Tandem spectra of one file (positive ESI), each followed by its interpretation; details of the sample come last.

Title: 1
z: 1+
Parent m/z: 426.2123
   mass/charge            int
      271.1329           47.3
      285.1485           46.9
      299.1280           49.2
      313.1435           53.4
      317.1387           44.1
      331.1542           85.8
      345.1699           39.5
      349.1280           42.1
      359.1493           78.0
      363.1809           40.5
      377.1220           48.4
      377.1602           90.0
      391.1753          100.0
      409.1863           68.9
C21H32NO8+; most likely C21H28O8 as [M+NH4]+. No structure assigned. Elutes at 424 s.
Fragment ions: 285.1485 C18H21O3+; 299.1280 C18H19O4+; 313.1435 C19H21O4+; 317.1387 C18H21O5+; 331.1542 C19H23O5+; 345.1699 C20H25O5+; 349.1280 C18H21O7+; 359.1493 C20H23O6+; 363.1809 C20H27O6+; 377.1602 C20H25O7+; 391.1753 C21H27O7+; 409.1863 C21H29O8+

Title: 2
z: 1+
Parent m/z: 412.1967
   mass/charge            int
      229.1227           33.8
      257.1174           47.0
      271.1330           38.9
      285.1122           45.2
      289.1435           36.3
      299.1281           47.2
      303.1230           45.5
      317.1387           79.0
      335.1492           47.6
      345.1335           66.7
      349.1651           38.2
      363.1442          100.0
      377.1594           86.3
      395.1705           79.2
C20H30NO8+; most likely C20H26O8 as [M+NH4]+. No structure assigned. Elutes at 422 s.
Fragment ions: 229.1227 C15H17O2+; 271.1330 C17H19O3+; 285.1122 C17H17O4+; 289.1435 C17H21O4+; 299.1281 C18H19O4+; 303.1230 C17H19O5+; 317.1387 C18H21O5+; 335.1492 C18H23O6+; 345.1335 C19H21O6+; 349.1651 C19H25O6+; 363.1442 C19H23O7+; 377.1594 C20H25O7+; 395.1705 C20H27O8+

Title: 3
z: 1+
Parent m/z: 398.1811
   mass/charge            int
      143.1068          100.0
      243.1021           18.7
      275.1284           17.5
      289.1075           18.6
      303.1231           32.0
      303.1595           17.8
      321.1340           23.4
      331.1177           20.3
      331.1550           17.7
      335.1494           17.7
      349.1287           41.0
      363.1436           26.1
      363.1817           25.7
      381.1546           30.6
C19H28NO8+; most likely C19H24O8 as [M+NH4]+. No structure assigned. Elutes at 421 s.
Fragment ions: 143.1068 C8H15O2+; 275.1284 C16H19O4+; 289.1075 C16H17O5+; 303.1231 C17H19O5+; 303.1595 C18H23O4+; 321.1340 C17H21O6+; 331.1177 C18H19O6+; 335.1494 C18H23O6+; 349.1287 C18H21O7+; 363.1436 C19H23O7+; 381.1546 C19H25O8+

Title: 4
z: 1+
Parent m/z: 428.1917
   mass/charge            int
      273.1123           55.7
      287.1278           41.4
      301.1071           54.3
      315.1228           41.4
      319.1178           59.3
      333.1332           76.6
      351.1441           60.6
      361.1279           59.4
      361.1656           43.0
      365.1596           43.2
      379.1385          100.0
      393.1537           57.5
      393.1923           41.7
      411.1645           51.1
C20H30NO9+; most likely C20H26O9 as [M+NH4]+. No structure assigned. Elutes at 421 s.
Fragment ions: 287.1278 C17H19O4+; 301.1071 C17H17O5+; 315.1228 C18H19O5+; 319.1178 C17H19O6+; 333.1332 C18H21O6+; 351.1441 C18H23O7+; 361.1279 C19H21O7+; 365.1596 C19H25O7+; 379.1385 C19H23O8+; 393.1537 C20H25O8+; 411.1645 C20H27O9+

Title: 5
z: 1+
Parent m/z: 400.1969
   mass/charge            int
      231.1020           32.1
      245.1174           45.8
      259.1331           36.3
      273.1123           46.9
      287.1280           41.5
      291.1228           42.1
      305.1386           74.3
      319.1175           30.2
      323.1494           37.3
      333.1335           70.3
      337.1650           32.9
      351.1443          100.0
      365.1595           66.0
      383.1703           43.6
C19H30NO8+; most likely C19H26O8 as [M+NH4]+. No structure assigned. Elutes at 420 s.
Fragment ions: 259.1331 C16H19O3+; 273.1123 C16H17O4+; 287.1280 C17H19O4+; 291.1228 C16H19O5+; 305.1386 C17H21O5+; 319.1175 C17H19O6+; 323.1494 C17H23O6+; 333.1335 C18H21O6+; 337.1650 C18H25O6+; 351.1443 C18H23O7+; 365.1595 C19H25O7+; 383.1703 C19H27O8+

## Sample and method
Source given for the study: Ocean Environmental Samples
MS platform: Q Exactive
Study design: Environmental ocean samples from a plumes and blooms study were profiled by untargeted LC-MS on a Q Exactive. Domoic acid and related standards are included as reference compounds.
Sample: method: Q Exactive LC-MS
Project: 220420 PlumesBlooms EnvMetabOrbi
